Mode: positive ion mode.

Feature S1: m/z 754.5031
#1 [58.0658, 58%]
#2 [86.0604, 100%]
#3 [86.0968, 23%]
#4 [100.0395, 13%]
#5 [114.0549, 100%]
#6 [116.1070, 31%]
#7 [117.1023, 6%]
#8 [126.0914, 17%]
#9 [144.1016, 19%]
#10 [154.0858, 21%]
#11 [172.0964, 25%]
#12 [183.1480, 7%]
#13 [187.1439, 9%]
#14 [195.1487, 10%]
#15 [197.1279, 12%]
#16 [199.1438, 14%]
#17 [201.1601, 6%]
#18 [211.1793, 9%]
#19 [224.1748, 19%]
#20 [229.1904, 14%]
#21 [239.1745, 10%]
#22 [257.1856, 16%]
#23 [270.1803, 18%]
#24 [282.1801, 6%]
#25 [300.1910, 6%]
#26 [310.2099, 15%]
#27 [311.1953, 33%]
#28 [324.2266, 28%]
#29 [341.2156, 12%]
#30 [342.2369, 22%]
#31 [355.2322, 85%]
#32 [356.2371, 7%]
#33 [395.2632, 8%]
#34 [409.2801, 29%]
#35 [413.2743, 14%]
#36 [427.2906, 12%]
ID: Likely formula C37H67N7O9 ([M+H]+, ion C37H68N7O9+). Observed at 9.0 min.
Peak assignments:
m/z 341.2156 C15H33O8+
m/z 311.1953 C16H27N2O4+
m/z 300.1910 C14H26N3O4+
m/z 282.1801 C14H24N3O3+
m/z 270.1803 C13H24N3O3+
m/z 257.1856 C13H25N2O3+
m/z 239.1745 C13H23N2O2+
m/z 229.1904 C12H25N2O2+
m/z 224.1748 C12H22N3O+
m/z 211.1793 C12H23N2O+
m/z 201.1601 C10H21N2O2+
m/z 199.1438 C10H19N2O2+
m/z 197.1279 C10H17N2O2+
m/z 195.1487 C11H19N2O+
m/z 187.1439 C9H19N2O2+
m/z 172.0964 C8H14NO3+
m/z 154.0858 C8H12NO2+
m/z 144.1016 C7H14NO2+
m/z 126.0914 C7H12NO+
m/z 117.1023 C5H13N2O+
m/z 116.1070 C6H14NO+
m/z 114.0549 C5H8NO2+
m/z 100.0395 C4H6NO2+
m/z 86.0968 C5H12N+
m/z 86.0604 C4H8NO+
m/z 58.0658 C3H8N+

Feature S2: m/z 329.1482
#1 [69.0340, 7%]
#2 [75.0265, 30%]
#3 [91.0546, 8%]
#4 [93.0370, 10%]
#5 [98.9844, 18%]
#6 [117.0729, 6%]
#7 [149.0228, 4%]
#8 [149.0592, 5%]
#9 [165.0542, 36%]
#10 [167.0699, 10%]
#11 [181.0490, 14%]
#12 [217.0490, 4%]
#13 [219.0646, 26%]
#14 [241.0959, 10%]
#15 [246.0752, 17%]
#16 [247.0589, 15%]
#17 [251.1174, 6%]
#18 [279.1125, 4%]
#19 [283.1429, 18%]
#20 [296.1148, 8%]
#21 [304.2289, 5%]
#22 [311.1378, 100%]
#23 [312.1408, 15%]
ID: Likely formula C18H20N2O4 ([M+H]+, ion C18H21N2O4+). Observed at 8.9 min.
Peak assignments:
m/z 311.1378 C18H19N2O3+
m/z 283.1429 C17H19N2O2+
m/z 279.1125 C17H15N2O2+
m/z 251.1174 C16H15N2O+
m/z 246.0752 C13H12NO4+
m/z 241.0959 C14H13N2O2+
m/z 219.0646 C12H11O4+
m/z 217.0490 C12H9O4+
m/z 181.0490 C9H9O4+
m/z 167.0699 C9H11O3+
m/z 165.0542 C9H9O3+
m/z 149.0592 C9H9O2+
m/z 149.0228 C8H5O3+
m/z 91.0546 C7H7+
m/z 69.0340 C4H5O+

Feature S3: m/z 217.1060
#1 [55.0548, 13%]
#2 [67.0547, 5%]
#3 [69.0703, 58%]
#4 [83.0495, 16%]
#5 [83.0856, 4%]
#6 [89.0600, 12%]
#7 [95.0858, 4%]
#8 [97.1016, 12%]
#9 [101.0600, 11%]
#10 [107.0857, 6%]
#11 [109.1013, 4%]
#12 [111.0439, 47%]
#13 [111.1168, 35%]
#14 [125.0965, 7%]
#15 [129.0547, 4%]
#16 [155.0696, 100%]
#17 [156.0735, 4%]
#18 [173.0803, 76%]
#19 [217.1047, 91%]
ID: Unassigned. Observed at 9.0 min.

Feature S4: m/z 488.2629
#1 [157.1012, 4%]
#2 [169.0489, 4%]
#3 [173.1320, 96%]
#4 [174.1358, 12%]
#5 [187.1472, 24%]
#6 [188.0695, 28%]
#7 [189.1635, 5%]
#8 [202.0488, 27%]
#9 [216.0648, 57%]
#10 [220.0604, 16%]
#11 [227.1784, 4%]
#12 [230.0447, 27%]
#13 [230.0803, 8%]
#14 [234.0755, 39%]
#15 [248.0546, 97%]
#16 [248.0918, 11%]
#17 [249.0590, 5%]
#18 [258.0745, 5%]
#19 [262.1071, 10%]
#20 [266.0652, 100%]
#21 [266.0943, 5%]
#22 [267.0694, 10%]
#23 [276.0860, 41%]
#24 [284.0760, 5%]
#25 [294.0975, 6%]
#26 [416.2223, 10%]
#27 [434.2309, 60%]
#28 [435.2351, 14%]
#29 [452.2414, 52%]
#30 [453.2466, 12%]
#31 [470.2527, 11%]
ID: Likely formula C27H37NO7 ([M+H]+, ion C27H38NO7+). Observed at 9.0 min.
Peak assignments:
m/z 470.2527 C27H36NO6+
m/z 452.2414 C27H34NO5+
m/z 434.2309 C27H32NO4+
m/z 416.2223 C27H30NO3+
m/z 294.0975 C14H16NO6+
m/z 284.0760 C12H14NO7+
m/z 276.0860 C14H14NO5+
m/z 266.0652 C12H12NO6+
m/z 262.1071 C14H16NO4+
m/z 258.0745 C14H12NO4+
m/z 248.0918 C13H14NO4+
m/z 248.0546 C12H10NO5+
m/z 234.0755 C12H12NO4+
m/z 230.0803 C13H12NO3+
m/z 230.0447 C12H8NO4+
m/z 227.1784 C17H23+
m/z 220.0604 C11H10NO4+
m/z 216.0648 C12H10NO3+
m/z 202.0488 C11H8NO3+
m/z 189.1635 C14H21+
m/z 188.0695 C11H10NO2+
m/z 187.1472 C14H19+
m/z 173.1320 C13H17+
m/z 169.0489 C8H9O4+
m/z 157.1012 C12H13+

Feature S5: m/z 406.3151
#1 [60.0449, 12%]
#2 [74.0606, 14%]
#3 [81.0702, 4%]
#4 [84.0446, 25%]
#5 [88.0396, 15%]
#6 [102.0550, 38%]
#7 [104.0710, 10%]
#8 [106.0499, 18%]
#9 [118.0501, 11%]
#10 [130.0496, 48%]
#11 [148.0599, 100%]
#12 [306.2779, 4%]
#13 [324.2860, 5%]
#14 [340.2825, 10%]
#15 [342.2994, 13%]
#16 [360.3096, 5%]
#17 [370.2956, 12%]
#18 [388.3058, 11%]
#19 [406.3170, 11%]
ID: Likely formula C21H43NO6 ([M+H]+, ion C21H44NO6+). Observed at 8.9 min.
Peak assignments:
m/z 406.3170 C21H44NO6+ (precursor)
m/z 388.3058 C21H42NO5+
m/z 370.2956 C21H40NO4+
m/z 360.3096 C20H42NO4+
m/z 342.2994 C20H40NO3+
m/z 306.2779 C20H36NO+
m/z 148.0599 C5H10NO4+
m/z 130.0496 C5H8NO3+
m/z 118.0501 C4H8NO3+
m/z 106.0499 C3H8NO3+
m/z 104.0710 C4H10NO2+
m/z 102.0550 C4H8NO2+
m/z 88.0396 C3H6NO2+
m/z 84.0446 C4H6NO+
m/z 81.0702 C6H9+
m/z 74.0606 C3H8NO+
m/z 60.0449 C2H6NO+

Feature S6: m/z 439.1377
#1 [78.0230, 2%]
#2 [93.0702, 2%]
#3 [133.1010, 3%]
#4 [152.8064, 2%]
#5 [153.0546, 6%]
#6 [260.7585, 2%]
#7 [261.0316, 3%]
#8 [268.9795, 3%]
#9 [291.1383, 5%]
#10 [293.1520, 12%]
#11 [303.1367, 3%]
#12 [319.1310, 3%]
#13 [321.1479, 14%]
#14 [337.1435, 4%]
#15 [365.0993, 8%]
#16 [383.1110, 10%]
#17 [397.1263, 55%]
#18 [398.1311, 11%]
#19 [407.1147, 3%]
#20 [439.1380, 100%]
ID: Likely formula C24H22O8 ([M+H]+, ion C24H23O8+). Observed at 8.9 min.
Chance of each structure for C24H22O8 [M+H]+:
Kotanin, COc1cc(C)c2c(OC)cc(=O)oc2c1-c1c(OC)cc(C)c2c(OC)cc(=O)oc12 (0.30)
COc1cc2oc(=O)cc(OC)c2c(C)c1-c1c(OC)cc(C)c2c(OC)cc(=O)oc12 (0.04)
something else (0.66)
Peak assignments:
m/z 439.1380 C24H23O8+ (precursor)
m/z 397.1263 C22H21O7+
m/z 383.1110 C21H19O7+
m/z 337.1435 C21H21O4+
m/z 321.1479 C21H21O3+
m/z 319.1310 C21H19O3+
m/z 303.1367 C21H19O2+
m/z 293.1520 C20H21O2+
m/z 291.1383 C20H19O2+
m/z 153.0546 C8H9O3+
m/z 133.1010 C10H13+
m/z 93.0702 C7H9+

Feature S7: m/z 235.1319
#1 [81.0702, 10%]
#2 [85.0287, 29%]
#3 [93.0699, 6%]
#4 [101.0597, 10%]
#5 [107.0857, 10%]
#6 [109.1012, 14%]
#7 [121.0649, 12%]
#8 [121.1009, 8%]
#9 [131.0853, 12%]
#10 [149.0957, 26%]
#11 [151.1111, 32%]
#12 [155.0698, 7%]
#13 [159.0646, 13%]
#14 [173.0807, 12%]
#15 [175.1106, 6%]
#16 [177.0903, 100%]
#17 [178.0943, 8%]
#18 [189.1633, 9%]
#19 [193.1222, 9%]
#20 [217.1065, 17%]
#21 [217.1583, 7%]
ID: Likely formula C14H18O3 ([M+H]+, ion C14H19O3+). Observed at 8.9 min.
Peak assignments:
m/z 193.1222 C12H17O2+
m/z 177.0903 C11H13O2+
m/z 175.1106 C12H15O+
m/z 155.0698 C8H11O3+
m/z 151.1111 C10H15O+
m/z 149.0957 C10H13O+
m/z 131.0853 C10H11+
m/z 121.1009 C9H13+
m/z 121.0649 C8H9O+
m/z 109.1012 C8H13+
m/z 107.0857 C8H11+
m/z 101.0597 C5H9O2+
m/z 93.0699 C7H9+
m/z 85.0287 C4H5O2+
m/z 81.0702 C6H9+

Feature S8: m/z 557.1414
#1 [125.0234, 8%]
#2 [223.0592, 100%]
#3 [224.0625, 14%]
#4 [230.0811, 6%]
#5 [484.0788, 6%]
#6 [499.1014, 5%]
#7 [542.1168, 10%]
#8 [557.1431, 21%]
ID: Ion formula C31H25O10+; adduct and structure open. Another ion of the same compound would help confirm this. Observed at 9.1 min.
Peak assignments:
m/z 557.1431 C31H25O10+ (precursor)
m/z 499.1014 C28H19O9+
m/z 223.0592 C11H11O5+
m/z 125.0234 C6H5O3+

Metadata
Listed for the study as a whole: Bacteria, Fungi
MS platform: Q Exactive Plus
Material: building material coupon swab
Setting: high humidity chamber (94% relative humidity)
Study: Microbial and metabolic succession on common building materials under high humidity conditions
Keywords: metabolomics, built environment
